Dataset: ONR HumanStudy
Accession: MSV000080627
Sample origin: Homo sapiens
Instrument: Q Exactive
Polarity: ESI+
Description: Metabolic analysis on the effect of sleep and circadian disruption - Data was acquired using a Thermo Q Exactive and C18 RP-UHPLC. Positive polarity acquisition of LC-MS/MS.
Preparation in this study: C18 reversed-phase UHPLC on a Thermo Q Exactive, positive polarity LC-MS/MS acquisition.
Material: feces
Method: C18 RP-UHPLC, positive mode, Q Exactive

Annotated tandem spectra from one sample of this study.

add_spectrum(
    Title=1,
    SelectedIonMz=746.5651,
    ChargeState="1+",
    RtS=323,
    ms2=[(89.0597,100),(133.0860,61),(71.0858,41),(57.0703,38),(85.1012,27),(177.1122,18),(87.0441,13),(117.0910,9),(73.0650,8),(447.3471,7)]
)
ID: C37H80NO13+; most likely C37H76O13 as [M+NH4]+. No structure assigned. Class: Organooxygen compounds.
Assigned peaks: 177.1122 = C8H17O4+ | 133.0860 = C6H13O3+ | 117.0910 = C6H13O2+ | 89.0597 = C4H9O2+ | 87.0441 = C4H7O2+ | 85.1012 = C6H13+ | 73.0650 = C4H9O+ | 71.0858 = C5H11+ | 57.0703 = C4H9+
Candidates for C37H76O13 [M+NH4]+, with the chance of each: CCCCCCCCCCCCCOCCOCCOCCOCCOCCOCCOCCOCCOCCOCCOCCOCCO: 0.30 | CC(C)CCCCCCCCCCOCCOCCOCCOCCOCCOCCOCCOCCOCCOCCOCCOCCO: 0.06 | not listed: 0.64

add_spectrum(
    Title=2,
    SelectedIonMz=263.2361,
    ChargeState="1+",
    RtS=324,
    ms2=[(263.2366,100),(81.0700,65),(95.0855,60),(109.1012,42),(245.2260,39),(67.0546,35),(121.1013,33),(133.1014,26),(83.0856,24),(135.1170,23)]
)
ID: The ion is C18H31O+. Class: Fatty Acyls.
Assigned peaks: 263.2366 = C18H31O+ precursor | 245.2260 = C18H29+ (loss of H2O) | 135.1170 = C10H15+ | 133.1014 = C10H13+ | 121.1013 = C9H13+ | 109.1012 = C8H13+ | 95.0855 = C7H11+ | 83.0856 = C6H11+ | 81.0700 = C6H9+ | 67.0546 = C5H7+

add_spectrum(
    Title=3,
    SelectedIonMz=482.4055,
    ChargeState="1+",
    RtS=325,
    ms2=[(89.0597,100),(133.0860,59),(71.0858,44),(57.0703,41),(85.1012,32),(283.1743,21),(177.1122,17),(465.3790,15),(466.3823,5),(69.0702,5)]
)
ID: C25H56NO7+; most likely C25H52O7 as [M+NH4]+. No structure assigned. Class: Organooxygen compounds.
Assigned peaks: 465.3790 = C25H53O7+ (loss of NH3) | 283.1743 = C12H27O7+ | 85.1012 = C6H13+ | 71.0858 = C5H11+ | 69.0702 = C5H9+ | 57.0703 = C4H9+
Candidates for C25H52O7 [M+NH4]+, with the chance of each: CCCCCCCCCCCCCOCCOCCOCCOCCOCCOCCO: 0.30 | CC(C)CCCCCCCCCCOCCOCCOCCOCCOCCOCCO: 0.11 | not listed: 0.59

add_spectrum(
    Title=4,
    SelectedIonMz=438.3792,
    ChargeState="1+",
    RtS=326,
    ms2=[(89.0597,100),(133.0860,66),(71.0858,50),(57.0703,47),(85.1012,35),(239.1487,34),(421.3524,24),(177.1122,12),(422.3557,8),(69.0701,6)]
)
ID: C23H52NO6+; most likely C23H48O6 as [M+NH4]+. No structure assigned.
Assigned peaks: 421.3524 = C23H49O6+ (loss of NH3) | 239.1487 = C10H23O6+ | 85.1012 = C6H13+ | 71.0858 = C5H11+ | 69.0701 = C5H9+ | 57.0703 = C4H9+
Candidates for C23H48O6 [M+NH4]+, with the chance of each: 2-[2-[2-[2-(2-tridecoxyethoxy)ethoxy]ethoxy]ethoxy]ethanol, CCCCCCCCCCCCCOCCOCCOCCOCCOCCO: 0.30 | not listed: 0.70

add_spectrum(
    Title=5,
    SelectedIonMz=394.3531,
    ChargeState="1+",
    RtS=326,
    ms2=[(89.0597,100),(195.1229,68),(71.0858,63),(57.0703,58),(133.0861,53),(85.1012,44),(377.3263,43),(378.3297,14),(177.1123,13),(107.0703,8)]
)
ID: C21H48NO5+; most likely C21H44O5 as [M+NH4]+. No structure assigned. Class: Organooxygen compounds.
Assigned peaks: 377.3263 = C21H45O5+ (loss of NH3) | 195.1229 = C8H19O5+ | 107.0703 = C4H11O3+ | 85.1012 = C6H13+ | 71.0858 = C5H11+ | 57.0703 = C4H9+
Candidates for C21H44O5 [M+NH4]+, with the chance of each: 2-[2-[2-(2-tridecoxyethoxy)ethoxy]ethoxy]ethanol, CCCCCCCCCCCCCOCCOCCOCCOCCO: 0.30 | 2-[2-[2-[2-(11-methyldodecoxy)ethoxy]ethoxy]ethoxy]ethanol, CC(C)CCCCCCCCCCOCCOCCOCCOCCO: 0.05 | not listed: 0.65

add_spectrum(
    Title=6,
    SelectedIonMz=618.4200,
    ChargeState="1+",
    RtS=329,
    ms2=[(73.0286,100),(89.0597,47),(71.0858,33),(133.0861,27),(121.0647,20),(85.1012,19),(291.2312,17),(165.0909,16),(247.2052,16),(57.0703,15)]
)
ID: Ion formula probably C32H60NO10+.
Assigned peaks: 291.2312 = C19H31O2+ | 247.2052 = C17H27O+ | 165.0909 = C10H13O2+ | 133.0861 = C6H13O3+ | 121.0647 = C8H9O+ | 89.0597 = C4H9O2+ | 85.1012 = C6H13+ | 73.0286 = C3H5O2+ | 71.0858 = C5H11+ | 57.0703 = C4H9+
Candidates for C32H56O10 [M+NH4]+, with the chance of each: CCCCCCCCCc1ccc(OCCOCCOCCOCCOCCOCCOCCOCCOC=O)cc1 (in silico): 0.10 | CCCCCCCCCc1ccc(OCCOCCOCCOCCOCCOCCOCCOCCC(=O)O)cc1: 0.04 | not listed: 0.86

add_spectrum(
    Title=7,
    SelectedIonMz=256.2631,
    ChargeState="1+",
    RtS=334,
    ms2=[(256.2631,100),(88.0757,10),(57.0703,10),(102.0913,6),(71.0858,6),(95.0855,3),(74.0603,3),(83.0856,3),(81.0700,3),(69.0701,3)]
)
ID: [M+H]+ of C16H33NO. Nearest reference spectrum Palmitamide, C(C)CCCCCCCCCCCCCC(N)=O; the fit is partial, so an isomer is as likely. Lipid shorthand: FA 16:0 amide. Branching and double-bond position are not determined by this spectrum.
Assigned peaks: 256.2631 = C16H34NO+ precursor | 102.0913 = C5H12NO+ | 95.0855 = C7H11+ | 88.0757 = C4H10NO+ | 83.0856 = C6H11+ | 81.0700 = C6H9+ | 74.0603 = C3H8NO+ | 71.0858 = C5H11+ | 69.0701 = C5H9+ | 57.0703 = C4H9+

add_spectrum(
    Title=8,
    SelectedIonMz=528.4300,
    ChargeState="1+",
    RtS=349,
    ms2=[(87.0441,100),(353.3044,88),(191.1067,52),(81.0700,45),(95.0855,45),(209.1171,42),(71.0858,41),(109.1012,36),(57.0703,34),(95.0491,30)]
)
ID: C30H58NO6+; most likely C30H54O6 as [M+NH4]+. No structure assigned.
Assigned peaks: 353.3044 = C22H41O3+ | 209.1171 = C12H17O3+ | 191.1067 = C12H15O2+ | 109.1012 = C8H13+ | 95.0855 = C7H11+ | 95.0491 = C6H7O+ | 87.0441 = C4H7O2+ | 81.0700 = C6H9+ | 71.0858 = C5H11+ | 57.0703 = C4H9+

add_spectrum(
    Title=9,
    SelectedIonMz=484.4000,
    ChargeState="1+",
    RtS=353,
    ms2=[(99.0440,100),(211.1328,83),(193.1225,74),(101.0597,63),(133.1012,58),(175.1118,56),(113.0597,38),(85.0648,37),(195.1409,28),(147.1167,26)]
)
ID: C28H54NO5+; most likely C28H50O5 as [M+NH4]+. No structure assigned.
Assigned peaks: 211.1328 = C12H19O3+ | 193.1225 = C12H17O2+ | 175.1118 = C12H15O+ | 147.1167 = C11H15+ | 133.1012 = C10H13+ | 113.0597 = C6H9O2+ | 101.0597 = C5H9O2+ | 99.0440 = C5H7O2+ | 85.0648 = C5H9O+

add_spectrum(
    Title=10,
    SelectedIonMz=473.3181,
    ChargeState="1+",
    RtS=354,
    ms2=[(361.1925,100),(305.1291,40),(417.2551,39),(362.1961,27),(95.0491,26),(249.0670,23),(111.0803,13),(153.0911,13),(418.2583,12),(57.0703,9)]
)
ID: C29H46O3P+; most likely C29H45O3P as [M+H]+. No structure assigned. Class: Benzene and substituted derivatives.
Assigned peaks: 417.2551 = C25H38O3P+ (loss of C4H8) | 361.1925 = C21H30O3P+ | 305.1291 = C17H22O3P+ | 249.0670 = C13H14O3P+ | 57.0703 = C4H9+
Candidates for C29H45O3P [M+H]+, with the chance of each: CC(C)(C)c1ccc(OP(C)(=O)Oc2ccc(C(C)(C)C)cc2C(C)(C)C)c(C(C)(C)C)c1: 0.25 | bis(2,4-ditert-butylphenyl) methyl phosphite, COP(Oc1ccc(C(C)(C)C)cc1C(C)(C)C)Oc1ccc(C(C)(C)C)cc1C(C)(C)C: 0.14 | Cc1cc(C(C)(C)C)c(OP(O)Oc2ccc(C(C)(C)C)cc2C(C)(C)C)c(C(C)(C)C)c1: 0.11 | not listed: 0.50

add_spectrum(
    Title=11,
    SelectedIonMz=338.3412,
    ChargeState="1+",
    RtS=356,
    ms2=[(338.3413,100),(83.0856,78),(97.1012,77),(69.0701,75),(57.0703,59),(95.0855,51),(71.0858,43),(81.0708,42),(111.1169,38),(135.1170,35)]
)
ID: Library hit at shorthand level: FA 22:1 amide | C22H43NO | [M+H]+. (fatty acid amide).
Assigned peaks: 338.3413 = C22H44NO+ precursor | 135.1170 = C10H15+ | 111.1169 = C8H15+ | 97.1012 = C7H13+ | 95.0855 = C7H11+ | 83.0856 = C6H11+ | 81.0708 = C6H9+ | 71.0858 = C5H11+ | 69.0701 = C5H9+ | 57.0703 = C4H9+

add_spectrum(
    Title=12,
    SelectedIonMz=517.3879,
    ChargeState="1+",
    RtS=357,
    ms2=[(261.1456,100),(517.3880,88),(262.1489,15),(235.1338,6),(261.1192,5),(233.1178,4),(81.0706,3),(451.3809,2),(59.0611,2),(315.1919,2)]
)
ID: C30H54NaO5+; most likely C30H54O5 as [M+Na]+. No structure assigned.
Assigned peaks: 517.3880 = C30H54NaO5+ precursor | 261.1456 = C14H22NaO3+ | 235.1338 = C14H19O3+ | 233.1178 = C14H17O3+

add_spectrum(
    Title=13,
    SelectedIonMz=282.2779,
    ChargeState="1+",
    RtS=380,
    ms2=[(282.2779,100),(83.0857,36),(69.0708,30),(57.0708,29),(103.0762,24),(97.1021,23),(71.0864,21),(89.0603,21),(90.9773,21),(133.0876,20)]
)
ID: The ion is C18H36NO+.
Assigned peaks: 282.2779 = C18H36NO+ precursor | 97.1021 = C7H13+ | 83.0857 = C6H11+ | 71.0864 = C5H11+ | 69.0708 = C5H9+ | 57.0708 = C4H9+

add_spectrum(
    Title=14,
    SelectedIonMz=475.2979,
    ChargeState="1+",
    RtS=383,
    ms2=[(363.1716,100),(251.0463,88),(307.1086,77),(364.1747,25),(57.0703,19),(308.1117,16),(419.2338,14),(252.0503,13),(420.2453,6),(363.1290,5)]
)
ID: C28H44O4P+; most likely C28H43O4P as [M+H]+. No structure assigned.
Assigned peaks: 419.2338 = C24H36O4P+ (loss of C4H8) | 363.1716 = C20H28O4P+ | 307.1086 = C16H20O4P+ | 251.0463 = C12H12O4P+ | 57.0703 = C4H9+
Candidates for C28H43O4P [M+H]+, with the chance of each: bis(2,4-ditert-butylphenyl) hydrogen phosphate, CC(C)(C)c1ccc(OP(=O)(O)Oc2ccc(C(C)(C)C)cc2C(C)(C)C)c(C(C)(C)C)c1: 0.30 | bis(2,6-ditert-butylphenyl) hydrogen phosphate, CC(C)(C)c1cccc(C(C)(C)C)c1OP(=O)(O)Oc1c(C(C)(C)C)cccc1C(C)(C)C: 0.07 | CC(C)(C)CC(C)(C)c1ccc(OP(=O)(O)Oc2ccc(C(C)(C)CC(C)(C)C)cc2)cc1: 0.04 | bis(3,5-ditert-butylphenyl) hydrogen phosphate, CC(C)(C)c1cc(OP(=O)(O)Oc2cc(C(C)(C)C)cc(C(C)(C)C)c2)cc(C(C)(C)C)c1: 0.03 | not listed: 0.56

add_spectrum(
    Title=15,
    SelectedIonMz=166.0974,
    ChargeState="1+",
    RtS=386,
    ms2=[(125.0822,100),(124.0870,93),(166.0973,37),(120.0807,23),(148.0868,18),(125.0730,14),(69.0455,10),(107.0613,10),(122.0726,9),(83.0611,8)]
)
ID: C8H12N3O+; most likely C8H11N3O as [M+H]+. No structure assigned.
Assigned peaks: 166.0973 = C8H12N3O+ precursor | 148.0868 = C8H10N3+ (loss of H2O) | 124.0870 = C6H10N3+ (loss of C2H2O) | 107.0613 = C6H7N2+ (loss of C2H5NO) | 83.0611 = C4H7N2+ (loss of C4H5NO) | 69.0455 = C3H5N2+ (loss of C5H7NO)
Candidates for C8H11N3O [M+H]+, with the chance of each: N-(2,5-dimethylpyrimidin-4-yl)acetamide, CC(=O)Nc1nc(C)ncc1C (in silico): 0.09 | CC(=O)Nc1cnc(C)nc1C (in silico): 0.04 | CC(=O)Nc1nc(C)cnc1C (in silico): 0.04 | not listed: 0.83

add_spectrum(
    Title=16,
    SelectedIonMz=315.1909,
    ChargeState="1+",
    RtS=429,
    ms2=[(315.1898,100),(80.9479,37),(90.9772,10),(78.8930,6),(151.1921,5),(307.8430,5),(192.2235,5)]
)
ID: No annotation.

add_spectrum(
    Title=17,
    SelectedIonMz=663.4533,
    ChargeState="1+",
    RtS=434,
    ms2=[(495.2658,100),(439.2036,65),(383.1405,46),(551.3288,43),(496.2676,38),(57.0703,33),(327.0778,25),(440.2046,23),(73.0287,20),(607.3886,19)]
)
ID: Tentative: Tris(2,4-di-tert-butylphenyl)phosphate (C42H63O4P, [M+H]+), CC(C)(C)c1ccc(OP(=O)(Oc2ccc(C(C)(C)C)cc2C(C)(C)C)Oc2ccc(C(C)(C)C)cc2C(C)(C)C)c(C(C)(C)C)c1, or a close isomer.
Assigned peaks: 607.3886 = C38H56O4P+ (loss of C4H8) | 551.3288 = C34H48O4P+ | 495.2658 = C30H40O4P+ | 439.2036 = C26H32O4P+ | 383.1405 = C22H24O4P+

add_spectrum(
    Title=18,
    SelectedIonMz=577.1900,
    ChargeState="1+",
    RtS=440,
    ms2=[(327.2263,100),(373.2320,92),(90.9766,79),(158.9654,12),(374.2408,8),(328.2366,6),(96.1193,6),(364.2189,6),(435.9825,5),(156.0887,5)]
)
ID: Unassigned.

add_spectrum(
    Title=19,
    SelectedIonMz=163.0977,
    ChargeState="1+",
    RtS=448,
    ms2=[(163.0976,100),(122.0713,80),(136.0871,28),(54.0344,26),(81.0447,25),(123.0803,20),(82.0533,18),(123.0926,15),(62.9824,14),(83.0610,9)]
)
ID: The ion is C8H11N4+.
Assigned peaks: 163.0976 = C8H11N4+ precursor | 136.0871 = C7H10N3+ (loss of HCN) | 123.0926 = C7H11N2+ (loss of CN2) | 122.0713 = C6H8N3+ (loss of C2H3N) | 83.0610 = C4H7N2+ (loss of C4H4N2) | 81.0447 = C4H5N2+ (loss of C4H6N2) | 54.0344 = C3H4N+

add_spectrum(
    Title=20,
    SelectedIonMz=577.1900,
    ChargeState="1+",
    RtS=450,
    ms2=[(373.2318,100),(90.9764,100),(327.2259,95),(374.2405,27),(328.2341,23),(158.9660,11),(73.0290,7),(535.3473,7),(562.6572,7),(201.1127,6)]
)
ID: No annotation.

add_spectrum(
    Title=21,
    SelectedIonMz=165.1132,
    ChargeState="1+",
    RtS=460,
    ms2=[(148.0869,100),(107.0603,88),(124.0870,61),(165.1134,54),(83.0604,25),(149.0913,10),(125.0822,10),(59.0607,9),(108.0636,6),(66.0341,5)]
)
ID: The ion is C8H13N4+.
Assigned peaks: 165.1134 = C8H13N4+ precursor | 148.0869 = C8H10N3+ (loss of NH3) | 125.0822 = C5H9N4+ (loss of C3H4) | 124.0870 = C6H10N3+ (loss of C2H3N) | 107.0603 = C6H7N2+ (loss of C2H6N2) | 83.0604 = C4H7N2+ (loss of C4H6N2) | 66.0341 = C4H4N+ (loss of C4H9N3) | 59.0607 = C2H7N2+
